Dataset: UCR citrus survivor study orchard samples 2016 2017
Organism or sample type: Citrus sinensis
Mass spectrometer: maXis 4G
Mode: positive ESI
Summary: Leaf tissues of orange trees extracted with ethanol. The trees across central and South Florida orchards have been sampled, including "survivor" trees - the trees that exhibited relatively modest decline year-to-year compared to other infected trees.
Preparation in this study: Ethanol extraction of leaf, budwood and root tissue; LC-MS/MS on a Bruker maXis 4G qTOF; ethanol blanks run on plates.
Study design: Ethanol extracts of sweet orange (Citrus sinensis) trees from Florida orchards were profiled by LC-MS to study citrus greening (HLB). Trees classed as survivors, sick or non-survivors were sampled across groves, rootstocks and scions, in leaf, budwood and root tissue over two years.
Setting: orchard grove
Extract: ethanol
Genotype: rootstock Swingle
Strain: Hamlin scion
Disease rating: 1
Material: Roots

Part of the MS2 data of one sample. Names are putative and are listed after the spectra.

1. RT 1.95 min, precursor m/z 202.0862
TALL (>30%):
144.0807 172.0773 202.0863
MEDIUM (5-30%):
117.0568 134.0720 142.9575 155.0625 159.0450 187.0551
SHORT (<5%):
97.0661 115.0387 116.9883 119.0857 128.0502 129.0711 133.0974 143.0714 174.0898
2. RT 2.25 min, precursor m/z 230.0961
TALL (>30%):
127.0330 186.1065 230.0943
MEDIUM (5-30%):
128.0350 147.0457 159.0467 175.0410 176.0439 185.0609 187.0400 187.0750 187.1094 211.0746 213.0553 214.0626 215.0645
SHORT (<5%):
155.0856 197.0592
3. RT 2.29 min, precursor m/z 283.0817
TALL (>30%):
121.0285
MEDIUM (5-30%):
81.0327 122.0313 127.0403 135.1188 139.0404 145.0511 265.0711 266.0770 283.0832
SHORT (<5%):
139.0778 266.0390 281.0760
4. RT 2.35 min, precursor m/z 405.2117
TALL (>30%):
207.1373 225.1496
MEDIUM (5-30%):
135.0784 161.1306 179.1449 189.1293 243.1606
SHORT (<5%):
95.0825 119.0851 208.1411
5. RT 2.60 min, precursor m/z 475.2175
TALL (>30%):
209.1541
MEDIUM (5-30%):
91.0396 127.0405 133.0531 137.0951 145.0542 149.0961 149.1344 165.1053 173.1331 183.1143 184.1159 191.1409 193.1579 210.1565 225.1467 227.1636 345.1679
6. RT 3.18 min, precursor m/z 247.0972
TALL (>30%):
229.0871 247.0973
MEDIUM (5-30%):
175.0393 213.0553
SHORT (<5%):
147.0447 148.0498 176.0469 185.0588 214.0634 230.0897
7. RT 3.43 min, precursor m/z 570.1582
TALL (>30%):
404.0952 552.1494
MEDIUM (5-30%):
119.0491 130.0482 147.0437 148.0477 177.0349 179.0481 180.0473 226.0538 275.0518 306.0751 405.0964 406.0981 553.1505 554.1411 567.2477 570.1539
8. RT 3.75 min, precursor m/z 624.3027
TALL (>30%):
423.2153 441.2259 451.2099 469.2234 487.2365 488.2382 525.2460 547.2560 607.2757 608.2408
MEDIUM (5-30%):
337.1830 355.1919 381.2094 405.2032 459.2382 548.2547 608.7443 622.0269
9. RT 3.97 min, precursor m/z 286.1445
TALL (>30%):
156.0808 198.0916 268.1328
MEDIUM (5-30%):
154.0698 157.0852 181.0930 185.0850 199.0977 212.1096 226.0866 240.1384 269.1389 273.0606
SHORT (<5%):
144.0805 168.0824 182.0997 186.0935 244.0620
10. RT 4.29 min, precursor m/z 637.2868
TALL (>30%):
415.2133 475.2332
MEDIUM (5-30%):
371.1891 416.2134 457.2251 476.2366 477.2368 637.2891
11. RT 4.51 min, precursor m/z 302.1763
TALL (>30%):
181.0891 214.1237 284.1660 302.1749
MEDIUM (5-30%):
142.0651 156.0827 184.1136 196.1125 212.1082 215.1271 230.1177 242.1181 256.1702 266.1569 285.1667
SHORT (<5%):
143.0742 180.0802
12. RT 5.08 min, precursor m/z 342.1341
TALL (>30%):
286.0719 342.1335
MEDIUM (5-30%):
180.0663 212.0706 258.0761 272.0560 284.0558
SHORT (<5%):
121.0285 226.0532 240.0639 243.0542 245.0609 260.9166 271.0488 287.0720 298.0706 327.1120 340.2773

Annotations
1 (202.0862): Ion formula C12H12NO2+; adduct and structure open. Estimated probability 0.99.
Fragment ions: m/z 202.0863 precursor; m/z 172.0773 C11H10NO+ loss of CH2O; m/z 159.0450 C10H7O2+ loss of C2H5N; m/z 144.0807 C10H10N+ loss of C2H2O2; m/z 129.0711 C10H9+ loss of C2H3NO2; m/z 128.0502 C9H6N+ loss of C3H6O2; m/z 119.0857 C9H11+ loss of C3HNO2; m/z 97.0661 C6H9O+
2 (230.0961): Ion formula C9H16N3O2S+; adduct and structure open. Estimated probability 1.00.
Fragment ions: m/z 230.0943 precursor; m/z 186.1065 C8H16N3S+ loss of CO2; m/z 127.0330 C5H7N2S+
3 (283.0817): Ion formula C13H15O7+; adduct and structure open. Estimated probability 1.00.
Fragment ions: m/z 283.0832 precursor; m/z 265.0711 C13H13O6+ loss of H2O; m/z 145.0511 C6H9O4+; m/z 139.0404 C7H7O3+; m/z 127.0403 C6H7O3+; m/z 121.0285 C7H5O2+; m/z 81.0327 C5H5O+
4 (405.2117): Ion C19H33O9+, likely [M+H]+ of C19H32O9; structure open.
Fragment ions: m/z 243.1606 C13H23O4+; m/z 225.1496 C13H21O3+; m/z 207.1373 C13H19O2+; m/z 189.1293 C13H17O+; m/z 179.1449 C12H19O+; m/z 119.0851 C9H11+
5 (475.2175): Ion formula C22H35O11+; adduct and structure open.
Fragment ions: m/z 345.1679 C20H25O5+; m/z 227.1636 C13H23O3+; m/z 209.1541 C13H21O2+; m/z 193.1579 C13H21O+; m/z 173.1331 C13H17+; m/z 149.0961 C10H13O+; m/z 137.0951 C9H13O+; m/z 127.0405 C6H7O3+; m/z 91.0396 C3H7O3+
6 (247.0972): Ion formula C14H15O4+; adduct and structure open. Estimated probability 1.00.
Fragment ions: m/z 247.0973 precursor; m/z 229.0871 C14H13O3+ loss of H2O; m/z 213.0553 C13H9O3+ loss of CH6O; m/z 185.0588 C12H9O2+ loss of C2H6O2; m/z 175.0393 C10H7O3+ loss of C4H8O; m/z 147.0447 C9H7O2+
7 (570.1582): Ion C25H25FN7O6S+; neutral C25H24FN7O6S, RDBE 17; structure open.
Fragment ions: m/z 570.1539 precursor; m/z 552.1494 C25H23FN7O5S+ loss of H2O
8 (624.3027): Ion formula C31H46NO12+; adduct and structure open.
Fragment ions: m/z 607.2757 C31H43O12+ loss of NH3; m/z 548.2547 C28H38NO10+ loss of C3H8O2; m/z 547.2560 C29H39O10+ loss of C2H7NO2; m/z 525.2460 C30H37O8+ loss of CH9NO4; m/z 459.2382 C26H35O7+; m/z 441.2259 C26H33O6+; m/z 355.1919 C22H27O4+
9 (286.1445): Ion formula C17H20NO3+; adduct and structure open.
Fragment ions: m/z 268.1328 C17H18NO2+ loss of H2O; m/z 240.1384 C16H18NO+ loss of CH2O2; m/z 226.0866 C14H12NO2+ loss of C3H8O; m/z 198.0916 C13H12NO+ loss of C4H8O2; m/z 168.0824 C12H10N+; m/z 156.0808 C11H10N+; m/z 144.0805 C10H10N+
10 (637.2868): Ion C32H45O13+, likely [M+H]+ of C32H44O13; structure open. Estimated probability 0.92.
Fragment ions: m/z 637.2891 precursor; m/z 475.2332 C26H35O8+; m/z 457.2251 C26H33O7+; m/z 415.2133 C24H31O6+
11 (302.1763): Ion C18H24NO3+, likely [M+H]+ of C18H23NO3; structure open. Class: Indoles and derivatives. Estimated probability 0.95.
Fragment ions: m/z 302.1749 precursor; m/z 284.1660 C18H22NO2+ loss of H2O; m/z 266.1569 C18H20NO+ loss of 2 H2O; m/z 256.1702 C17H22NO+ loss of CH2O2; m/z 242.1181 C15H16NO2+ loss of C3H8O; m/z 230.1177 C14H16NO2+ loss of C4H8O; m/z 214.1237 C14H16NO+ loss of C4H8O2; m/z 212.1082 C14H14NO+ loss of C4H10O2; m/z 196.1125 C14H14N+; m/z 184.1136 C13H14N+; m/z 142.0651 C10H8N+
12 (342.1341): Ion C19H20NO5+, likely [M+H]+ of C19H19NO5; structure open. Estimated probability 0.91.
Fragment ions: m/z 342.1335 precursor; m/z 298.0706 C16H12NO5+ loss of C3H8; m/z 286.0719 C15H12NO5+ loss of C4H8; m/z 284.0558 C15H10NO5+ loss of C4H10; m/z 272.0560 C14H10NO5+ loss of C5H10; m/z 258.0761 C14H12NO4+ loss of C5H8O; m/z 245.0609 C17H9O2+ loss of C2H11NO3; m/z 240.0639 C14H10NO3+; m/z 212.0706 C13H10NO2+; m/z 180.0663 C9H10NO3+; m/z 121.0285 C7H5O2+
